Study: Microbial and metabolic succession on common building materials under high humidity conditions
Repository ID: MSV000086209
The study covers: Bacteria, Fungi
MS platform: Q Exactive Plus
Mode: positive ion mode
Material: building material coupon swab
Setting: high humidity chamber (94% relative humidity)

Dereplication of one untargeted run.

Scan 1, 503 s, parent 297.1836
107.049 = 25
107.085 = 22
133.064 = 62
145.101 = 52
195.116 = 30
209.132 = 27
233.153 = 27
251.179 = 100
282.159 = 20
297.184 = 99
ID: Composition C20H25O2+; not identified further. Class: Prenol lipids.
Annotated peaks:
107.049 = C7H7O+
107.085 = C8H11+
133.064 = C9H9O+
145.101 = C11H13+
195.116 = C15H15+
209.132 = C16H17+ (loss of C4H8O2)
233.153 = C15H21O2+ (loss of C5H4)
251.179 = C19H23+ (loss of CH2O2)
297.184 = precursor

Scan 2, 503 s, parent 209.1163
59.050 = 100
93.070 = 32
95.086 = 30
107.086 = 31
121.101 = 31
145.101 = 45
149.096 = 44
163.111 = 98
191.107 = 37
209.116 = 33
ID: Composition C12H17O3+; not identified further.
Annotated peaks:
59.050 = C3H7O+
93.070 = C7H9+
95.086 = C7H11+
107.086 = C8H11+
121.101 = C9H13+ (loss of C3H4O3)
145.101 = C11H13+ (loss of CH2O2 + H2O)
149.096 = C10H13O+ (loss of C2H4O2)
163.111 = C11H15O+ (loss of CH2O2)
191.107 = C12H15O2+ (loss of H2O)
209.116 = precursor

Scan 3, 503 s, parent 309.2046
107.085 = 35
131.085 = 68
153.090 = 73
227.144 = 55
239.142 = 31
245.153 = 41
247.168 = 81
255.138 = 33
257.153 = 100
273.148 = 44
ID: Composition C18H29O4+; not identified further.
Annotated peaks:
107.085 = C8H11+
131.085 = C10H11+
153.090 = C9H13O2+
227.144 = C16H19O+ (loss of C2H10O3)
239.142 = C17H19O+ (loss of CH10O3)
245.153 = C16H21O2+ (loss of C2H8O2)
247.168 = C16H23O2+ (loss of C2H6O2)
257.153 = C17H21O2+ (loss of CH8O2)

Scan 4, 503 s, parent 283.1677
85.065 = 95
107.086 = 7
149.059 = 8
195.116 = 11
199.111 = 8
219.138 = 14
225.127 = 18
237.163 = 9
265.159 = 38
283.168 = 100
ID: Composition C19H23O2+; not identified further.
Annotated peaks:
85.065 = C5H9O+
107.086 = C8H11+
149.059 = C9H9O2+
195.116 = C15H15+ (loss of C4H8O2)
199.111 = C14H15O+ (loss of C5H8O)
219.138 = C14H19O2+ (loss of C5H4)
225.127 = C16H17O+ (loss of C3H6O)
237.163 = C18H21+ (loss of CH2O2)
265.159 = C19H21O+ (loss of H2O)
283.168 = precursor

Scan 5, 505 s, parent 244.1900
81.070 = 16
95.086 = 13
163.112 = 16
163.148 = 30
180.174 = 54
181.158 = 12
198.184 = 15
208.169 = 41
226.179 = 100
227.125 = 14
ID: C13H26NO3+; most likely C13H25NO3 as [M+H]+. No structure assigned. Class: Fatty Acyls.
Annotated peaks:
81.070 = C6H9+
95.086 = C7H11+
163.112 = C11H15O+ (loss of C2H11NO2)
163.148 = C12H19+ (loss of CH7NO3)
180.174 = C12H22N+ (loss of CH2O2 + H2O)
181.158 = C12H21O+ (loss of CH5NO2)
198.184 = C12H24NO+ (loss of CH2O2)
208.169 = C13H22NO+ (loss of 2 H2O)
226.179 = C13H24NO2+ (loss of H2O)
Chance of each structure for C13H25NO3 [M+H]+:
13-amino-13-oxotridecanoic acid, NC(=O)CCCCCCCCCCCC(=O)O (in silico), p=21%
none of these, p=79%

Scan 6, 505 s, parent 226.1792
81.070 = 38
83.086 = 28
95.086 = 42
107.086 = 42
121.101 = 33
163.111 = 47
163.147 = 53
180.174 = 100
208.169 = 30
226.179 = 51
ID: Composition C13H24NO2+; not identified further.
Annotated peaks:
81.070 = C6H9+
83.086 = C6H11+
95.086 = C7H11+
107.086 = C8H11+
121.101 = C9H13+
163.111 = C11H15O+ (loss of C2H9NO)
163.147 = C12H19+ (loss of CH5NO2)
180.174 = C12H22N+ (loss of CH2O2)
208.169 = C13H22NO+ (loss of H2O)
226.179 = precursor

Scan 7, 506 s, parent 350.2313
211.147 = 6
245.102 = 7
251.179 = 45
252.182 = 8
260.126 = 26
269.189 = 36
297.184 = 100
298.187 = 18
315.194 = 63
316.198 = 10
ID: C20H32NO4+; most likely C20H28O4 as [M+NH4]+. No structure assigned.
Annotated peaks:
251.179 = C19H23+ (loss of CH9NO4)
269.189 = C19H25O+ (loss of CH7NO3)
297.184 = C20H25O2+ (loss of 2 H2O + NH3)
315.194 = C20H27O3+ (loss of H2O + NH3)
Chance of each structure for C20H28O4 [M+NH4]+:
CC(C)(O)c1ccc2c(c1)C(O)CC1C(C)(C(=O)O)CCCC21C, p=5%
C=C1C(O)CCC2(CO)CCC34C(=O)OC(CC3C)C3CC1C2C34, p=3%
7beta,12alpha-Dihydroxykaurenolide, C=C1CC23CC1C(O)CC2C1(C)CCCC2(C)C(=O)OC(C21)C3O, p=3%
none of these, p=89%

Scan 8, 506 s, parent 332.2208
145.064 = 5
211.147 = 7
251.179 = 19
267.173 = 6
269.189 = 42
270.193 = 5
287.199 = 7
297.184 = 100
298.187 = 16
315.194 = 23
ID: Composition C20H30NO3+; not identified further.
Annotated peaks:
145.064 = C10H9O+
211.147 = C16H19+
251.179 = C19H23+ (loss of CH7NO3)
267.173 = C19H23O+ (loss of CH7NO2)
269.189 = C19H25O+ (loss of CH5NO2)
287.199 = C19H27O2+ (loss of CH3NO)
297.184 = C20H25O2+ (loss of H2O + NH3)
315.194 = C20H27O3+ (loss of NH3)

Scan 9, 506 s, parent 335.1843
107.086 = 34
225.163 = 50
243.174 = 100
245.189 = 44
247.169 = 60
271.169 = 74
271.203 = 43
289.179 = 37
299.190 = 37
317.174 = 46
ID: Composition C19H27O5+; not identified further.
Annotated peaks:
107.086 = C8H11+
225.163 = C17H21+
243.174 = C17H23O+ (loss of C2H4O4)
245.189 = C17H25O+ (loss of C2H2O4)
247.169 = C16H23O2+ (loss of C3H4O3)
271.169 = C18H23O2+ (loss of CH2O2 + H2O)
289.179 = C18H25O3+ (loss of CH2O2)
317.174 = C19H25O4+ (loss of H2O)

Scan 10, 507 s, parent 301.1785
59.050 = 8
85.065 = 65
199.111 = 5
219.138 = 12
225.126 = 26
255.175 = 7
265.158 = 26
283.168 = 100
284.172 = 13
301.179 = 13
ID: Composition C19H25O3+; not identified further.
Annotated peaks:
59.050 = C3H7O+
85.065 = C5H9O+
199.111 = C14H15O+
219.138 = C14H19O2+ (loss of C5H6O)
225.126 = C16H17O+ (loss of C3H8O2)
255.175 = C18H23O+ (loss of CH2O2)
265.158 = C19H21O+ (loss of 2 H2O)
283.168 = C19H23O2+ (loss of H2O)
301.179 = precursor

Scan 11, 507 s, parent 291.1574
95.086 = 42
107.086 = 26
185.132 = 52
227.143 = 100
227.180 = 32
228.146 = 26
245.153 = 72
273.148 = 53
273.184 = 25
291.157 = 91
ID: C17H23O4+; most likely C17H22O4 as [M+H]+. No structure assigned.
Annotated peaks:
95.086 = C7H11+
107.086 = C8H11+
185.132 = C14H17+
227.143 = C16H19O+ (loss of CH2O2 + H2O)
245.153 = C16H21O2+ (loss of CH2O2)
273.148 = C17H21O3+ (loss of H2O)
291.157 = precursor
Chance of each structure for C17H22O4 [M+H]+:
CC1(C(=O)O)CCCC2(C)C3CCC(=O)C=C3C(=O)CC12, p=20%
none of these, p=80%

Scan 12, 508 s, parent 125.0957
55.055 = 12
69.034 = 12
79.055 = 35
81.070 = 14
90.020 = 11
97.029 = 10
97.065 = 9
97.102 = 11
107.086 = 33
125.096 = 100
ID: Composition C8H13O+; not identified further.
Annotated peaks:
55.055 = C4H7+ (loss of C4H6O)
69.034 = C4H5O+ (loss of C4H8)
79.055 = C6H7+ (loss of C2H6O)
81.070 = C6H9+ (loss of C2H4O)
97.065 = C6H9O+ (loss of C2H4)
97.102 = C7H13+ (loss of CO)
107.086 = C8H11+ (loss of H2O)
125.096 = precursor

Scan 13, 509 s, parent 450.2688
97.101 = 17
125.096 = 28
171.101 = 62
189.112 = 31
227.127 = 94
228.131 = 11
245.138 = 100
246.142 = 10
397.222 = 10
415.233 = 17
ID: Tentative composition C21H40NO9+.
Annotated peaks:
97.101 = C7H13+
125.096 = C8H13O+
171.101 = C9H15O3+
189.112 = C9H17O4+
227.127 = C12H19O4+
245.138 = C12H21O5+
397.222 = C21H33O7+ (loss of 2 H2O + NH3)
415.233 = C21H35O8+ (loss of H2O + NH3)

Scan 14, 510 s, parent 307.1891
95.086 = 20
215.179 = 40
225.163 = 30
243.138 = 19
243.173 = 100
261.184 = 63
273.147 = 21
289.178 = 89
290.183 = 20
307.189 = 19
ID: Composition C18H27O4+; not identified further.
Annotated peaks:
95.086 = C7H11+
215.179 = C16H23+ (loss of C2H4O4)
225.163 = C17H21+ (loss of CH6O4)
243.138 = C16H19O2+ (loss of C2H8O2)
243.173 = C17H23O+ (loss of CH2O2 + H2O)
261.184 = C17H25O2+ (loss of CH2O2)
273.147 = C17H21O3+ (loss of CH6O)
289.178 = C18H25O3+ (loss of H2O)
307.189 = precursor

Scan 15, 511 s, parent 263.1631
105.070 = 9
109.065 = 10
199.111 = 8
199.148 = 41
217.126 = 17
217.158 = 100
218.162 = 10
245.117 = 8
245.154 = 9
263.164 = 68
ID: C16H23O3+; most likely C16H22O3 as [M+H]+. No structure assigned.
Annotated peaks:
105.070 = C8H9+
109.065 = C7H9O+
199.111 = C14H15O+ (loss of C2H8O2)
199.148 = C15H19+ (loss of CH2O2 + H2O)
217.158 = C15H21O+ (loss of CH2O2)
245.154 = C16H21O2+ (loss of H2O)
263.164 = precursor

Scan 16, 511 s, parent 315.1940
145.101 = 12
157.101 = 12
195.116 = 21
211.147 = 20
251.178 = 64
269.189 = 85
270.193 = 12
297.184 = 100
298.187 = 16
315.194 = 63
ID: Composition C20H27O3+; not identified further. Class: Prenol lipids.
Annotated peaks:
145.101 = C11H13+
157.101 = C12H13+
195.116 = C15H15+
211.147 = C16H19+
251.178 = C19H23+ (loss of CH2O2 + H2O)
269.189 = C19H25O+ (loss of CH2O2)
297.184 = C20H25O2+ (loss of H2O)
315.194 = precursor

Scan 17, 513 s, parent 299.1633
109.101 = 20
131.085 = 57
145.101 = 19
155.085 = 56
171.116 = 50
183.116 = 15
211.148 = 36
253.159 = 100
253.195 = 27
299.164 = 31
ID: Composition C19H23O3+; not identified further.
Annotated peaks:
109.101 = C8H13+
131.085 = C10H11+
145.101 = C11H13+
155.085 = C12H11+
171.116 = C13H15+
183.116 = C14H15+
211.148 = C16H19+ (loss of C3H4O3)
253.159 = C18H21O+ (loss of CH2O2)
299.164 = precursor

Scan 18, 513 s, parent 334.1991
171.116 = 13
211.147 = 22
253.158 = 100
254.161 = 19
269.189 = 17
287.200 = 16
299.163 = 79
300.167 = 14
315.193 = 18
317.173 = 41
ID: C19H28NO4+; most likely C19H24O4 as [M+NH4]+. No structure assigned.
Annotated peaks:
171.116 = C13H15+
211.147 = C16H19+
253.158 = C18H21O+ (loss of CH7NO3)
299.163 = C19H23O3+ (loss of H2O + NH3)
317.173 = C19H25O4+ (loss of NH3)
Chance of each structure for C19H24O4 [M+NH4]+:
CC(=O)c1ccc2c(c1)C(O)CC1C(C)(C(=O)O)CCCC21C, p=35%
none of these, p=65%

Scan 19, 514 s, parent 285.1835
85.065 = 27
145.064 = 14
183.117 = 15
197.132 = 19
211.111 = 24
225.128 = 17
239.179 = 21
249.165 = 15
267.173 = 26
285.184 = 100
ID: Composition C19H25O2+; not identified further.
Annotated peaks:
85.065 = C5H9O+
145.064 = C10H9O+
183.117 = C14H15+
197.132 = C15H17+ (loss of C4H8O2)
211.111 = C15H15O+ (loss of C4H10O)
225.128 = C16H17O+ (loss of C3H8O)
239.179 = C18H23+ (loss of CH2O2)
249.165 = C19H21+ (loss of 2 H2O)
267.173 = C19H23O+ (loss of H2O)
285.184 = precursor

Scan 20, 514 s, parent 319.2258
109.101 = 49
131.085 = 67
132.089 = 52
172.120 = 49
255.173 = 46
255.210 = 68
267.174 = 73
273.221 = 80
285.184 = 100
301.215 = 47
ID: Composition C20H31O3+; not identified further. Class: Prenol lipids.
Annotated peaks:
109.101 = C8H13+
131.085 = C10H11+
255.173 = C18H23O+ (loss of C2H8O2)
255.210 = C19H27+ (loss of CH2O2 + H2O)
267.174 = C19H23O+ (loss of CH8O2)
273.221 = C19H29O+ (loss of CH2O2)
285.184 = C19H25O2+ (loss of CH6O)
301.215 = C20H29O2+ (loss of H2O)

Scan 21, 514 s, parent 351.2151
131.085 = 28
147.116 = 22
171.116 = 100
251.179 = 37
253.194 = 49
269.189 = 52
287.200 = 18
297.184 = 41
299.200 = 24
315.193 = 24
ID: C20H31O5+; most likely C20H30O5 as [M+H]+. No structure assigned.
Annotated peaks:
131.085 = C10H11+
147.116 = C11H15+
171.116 = C13H15+
251.179 = C19H23+
253.194 = C19H25+ (loss of CH6O5)
269.189 = C19H25O+ (loss of CH6O4)
287.200 = C19H27O2+ (loss of CH2O2 + H2O)
297.184 = C20H25O2+ (loss of 3 H2O)

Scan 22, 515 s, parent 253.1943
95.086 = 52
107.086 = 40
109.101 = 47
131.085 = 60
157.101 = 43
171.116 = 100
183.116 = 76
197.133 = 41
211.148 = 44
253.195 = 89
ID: Composition C19H25+; not identified further.
Annotated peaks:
95.086 = C7H11+
107.086 = C8H11+
109.101 = C8H13+
131.085 = C10H11+
157.101 = C12H13+ (loss of C7H12)
171.116 = C13H15+ (loss of C6H10)
183.116 = C14H15+ (loss of C5H10)
197.133 = C15H17+ (loss of C4H8)
211.148 = C16H19+ (loss of C3H6)
253.195 = precursor

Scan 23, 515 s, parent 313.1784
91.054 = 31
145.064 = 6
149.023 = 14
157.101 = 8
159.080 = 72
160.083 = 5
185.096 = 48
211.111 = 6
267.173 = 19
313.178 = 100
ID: Composition C20H25O3+; not identified further.
Annotated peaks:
91.054 = C7H7+
145.064 = C10H9O+
149.023 = C8H5O3+
157.101 = C12H13+
159.080 = C11H11O+
185.096 = C13H13O+
211.111 = C15H15O+
267.173 = C19H23O+ (loss of CH2O2)
313.178 = precursor

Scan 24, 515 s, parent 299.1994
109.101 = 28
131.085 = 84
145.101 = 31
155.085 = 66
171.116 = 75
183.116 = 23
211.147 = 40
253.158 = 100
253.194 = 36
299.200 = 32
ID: Composition C20H27O2+; not identified further. Possibly an in-source product of 21.
Annotated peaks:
109.101 = C8H13+
131.085 = C10H11+
145.101 = C11H13+
155.085 = C12H11+
171.116 = C13H15+
183.116 = C14H15+
211.147 = C16H19+ (loss of C4H8O2)
253.158 = C18H21O+ (loss of C2H6O)
253.194 = C19H25+ (loss of CH2O2)
299.200 = precursor

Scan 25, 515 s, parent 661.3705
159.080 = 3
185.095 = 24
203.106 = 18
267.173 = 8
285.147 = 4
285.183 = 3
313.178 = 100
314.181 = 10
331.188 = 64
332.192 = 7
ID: Composition C40H53O8+; not identified further.
Annotated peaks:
185.095 = C13H13O+
203.106 = C13H15O2+
267.173 = C19H23O+
313.178 = C20H25O3+
331.188 = C20H27O4+

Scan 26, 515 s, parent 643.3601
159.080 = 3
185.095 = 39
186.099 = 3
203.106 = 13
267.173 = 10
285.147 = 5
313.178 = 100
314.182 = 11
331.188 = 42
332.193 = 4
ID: Composition C40H51O7+; not identified further. This ion alone may not settle the call.
Annotated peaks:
185.095 = C13H13O+
203.106 = C13H15O2+
267.173 = C19H23O+
285.147 = C18H21O3+
313.178 = C20H25O3+
331.188 = C20H27O4+

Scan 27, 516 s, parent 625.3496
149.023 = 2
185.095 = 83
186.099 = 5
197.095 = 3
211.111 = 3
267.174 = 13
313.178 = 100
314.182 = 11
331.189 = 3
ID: Composition C40H49O6+; not identified further.
Annotated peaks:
185.095 = C13H13O+
267.174 = C19H23O+
313.178 = C20H25O3+

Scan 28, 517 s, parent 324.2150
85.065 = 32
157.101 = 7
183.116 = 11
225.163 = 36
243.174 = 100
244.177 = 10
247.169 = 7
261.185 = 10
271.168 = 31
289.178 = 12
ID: C18H30NO4+; most likely C18H26O4 as [M+NH4]+. No structure assigned.
Annotated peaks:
85.065 = C5H9O+
157.101 = C12H13+
225.163 = C17H21+ (loss of CH9NO4)
243.174 = C17H23O+ (loss of CH7NO3)
247.169 = C16H23O2+ (loss of C2H7NO2)
261.185 = C17H25O2+ (loss of CH5NO2)
271.168 = C18H23O2+ (loss of 2 H2O + NH3)
289.178 = C18H25O3+ (loss of H2O + NH3)

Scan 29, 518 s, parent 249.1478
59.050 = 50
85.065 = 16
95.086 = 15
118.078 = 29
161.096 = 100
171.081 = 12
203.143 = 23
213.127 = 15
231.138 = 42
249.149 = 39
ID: Composition C15H21O3+; not identified further.
Annotated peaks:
59.050 = C3H7O+
85.065 = C5H9O+
95.086 = C7H11+
118.078 = C9H10+•
161.096 = C11H13O+ (loss of C4H8O2)
171.081 = C12H11O+ (loss of C3H10O2)
203.143 = C14H19O+ (loss of CH2O2)
213.127 = C15H17O+ (loss of 2 H2O)
231.138 = C15H19O2+ (loss of H2O)
249.149 = precursor

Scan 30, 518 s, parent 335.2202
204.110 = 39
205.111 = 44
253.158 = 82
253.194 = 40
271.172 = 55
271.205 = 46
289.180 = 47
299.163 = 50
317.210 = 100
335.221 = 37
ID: C20H31O4+; most likely C20H30O4 as [M+H]+. No structure assigned.
Annotated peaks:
253.158 = C18H21O+ (loss of C2H10O3)
253.194 = C19H25+ (loss of CH6O4)
271.205 = C19H27O+ (loss of CH2O2 + H2O)
289.180 = C18H25O3+ (loss of C2H6O)
317.210 = C20H29O3+ (loss of H2O)
335.221 = precursor

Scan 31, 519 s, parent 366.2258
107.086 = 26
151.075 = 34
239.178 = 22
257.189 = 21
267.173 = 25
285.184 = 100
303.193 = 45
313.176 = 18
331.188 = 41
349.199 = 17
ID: C20H32NO5+; most likely C20H28O5 as [M+NH4]+. No structure assigned.
Annotated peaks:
107.086 = C8H11+
151.075 = C9H11O2+
239.178 = C18H23+
257.189 = C18H25O+
267.173 = C19H23O+ (loss of CH9NO4)
285.184 = C19H25O2+ (loss of CH7NO3)
331.188 = C20H27O4+ (loss of H2O + NH3)
349.199 = C20H29O5+ (loss of NH3)

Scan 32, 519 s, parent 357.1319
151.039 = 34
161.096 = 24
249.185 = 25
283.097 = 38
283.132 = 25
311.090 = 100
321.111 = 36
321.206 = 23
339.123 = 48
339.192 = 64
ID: C20H21O6+; most likely C20H20O6 as [M+H]+. No structure assigned.
Annotated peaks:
151.039 = C8H7O3+
161.096 = C11H13O+
283.097 = C17H15O4+ (loss of C3H6O2)
283.132 = C18H19O3+ (loss of C2H2O3)
311.090 = C18H15O5+ (loss of C2H6O)
321.111 = C20H17O4+ (loss of 2 H2O)
339.123 = C20H19O5+ (loss of H2O)

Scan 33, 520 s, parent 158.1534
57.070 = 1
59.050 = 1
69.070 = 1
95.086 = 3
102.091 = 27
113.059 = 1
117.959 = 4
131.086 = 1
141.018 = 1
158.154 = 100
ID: C9H20NO+; most likely C9H19NO as [M+H]+. No structure assigned.
Annotated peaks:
57.070 = C4H9+
95.086 = C7H11+ (loss of C2H9NO)
102.091 = C5H12NO+ (loss of C4H8)
158.154 = precursor

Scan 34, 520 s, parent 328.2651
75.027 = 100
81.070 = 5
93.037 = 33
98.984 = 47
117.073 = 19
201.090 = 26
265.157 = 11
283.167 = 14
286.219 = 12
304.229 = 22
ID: No confident match or formula.

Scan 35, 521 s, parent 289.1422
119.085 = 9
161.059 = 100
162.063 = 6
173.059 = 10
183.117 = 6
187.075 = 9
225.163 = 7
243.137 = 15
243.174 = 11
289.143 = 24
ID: C17H21O4+; most likely C17H20O4 as [M+H]+. No structure assigned.
Annotated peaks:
119.085 = C9H11+
161.059 = C10H9O2+
173.059 = C11H9O2+
183.117 = C14H15+
187.075 = C12H11O2+
243.137 = C16H19O2+ (loss of CH2O2)
289.143 = precursor
Chance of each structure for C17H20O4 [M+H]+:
CC1(C(=O)O)CCCC2(C)c3ccc(O)cc3C(=O)CC12, p=44%
none of these, p=56%

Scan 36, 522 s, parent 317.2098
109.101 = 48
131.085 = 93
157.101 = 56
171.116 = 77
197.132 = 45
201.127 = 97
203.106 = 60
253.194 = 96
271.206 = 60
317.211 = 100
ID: Composition C20H29O3+; not identified further.
Annotated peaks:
109.101 = C8H13+
131.085 = C10H11+
157.101 = C12H13+
171.116 = C13H15+
197.132 = C15H17+
201.127 = C14H17O+
203.106 = C13H15O2+
253.194 = C19H25+ (loss of CH2O2 + H2O)
271.206 = C19H27O+ (loss of CH2O2)
317.211 = precursor

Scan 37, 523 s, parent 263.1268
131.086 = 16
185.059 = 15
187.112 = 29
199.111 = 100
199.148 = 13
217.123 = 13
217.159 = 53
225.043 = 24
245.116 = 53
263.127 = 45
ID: C15H19O4+; most likely C15H18O4 as [M+H]+. No structure assigned.
Annotated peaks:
131.086 = C10H11+
185.059 = C12H9O2+ (loss of C3H10O2)
187.112 = C13H15O+ (loss of C2H4O3)
199.111 = C14H15O+ (loss of CH2O2 + H2O)
217.123 = C14H17O2+ (loss of CH2O2)
245.116 = C15H17O3+ (loss of H2O)
263.127 = precursor

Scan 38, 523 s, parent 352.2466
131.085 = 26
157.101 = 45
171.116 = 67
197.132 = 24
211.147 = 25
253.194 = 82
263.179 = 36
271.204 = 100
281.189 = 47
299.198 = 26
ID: C20H34NO4+; most likely C20H30O4 as [M+NH4]+. No structure assigned. Class: Prenol lipids.
Annotated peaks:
131.085 = C10H11+
157.101 = C12H13+
171.116 = C13H15+
253.194 = C19H25+ (loss of CH9NO4)
263.179 = C20H23+ (loss of H11NO4)
271.204 = C19H27O+ (loss of CH7NO3)
281.189 = C20H25O+ (loss of H9NO3)
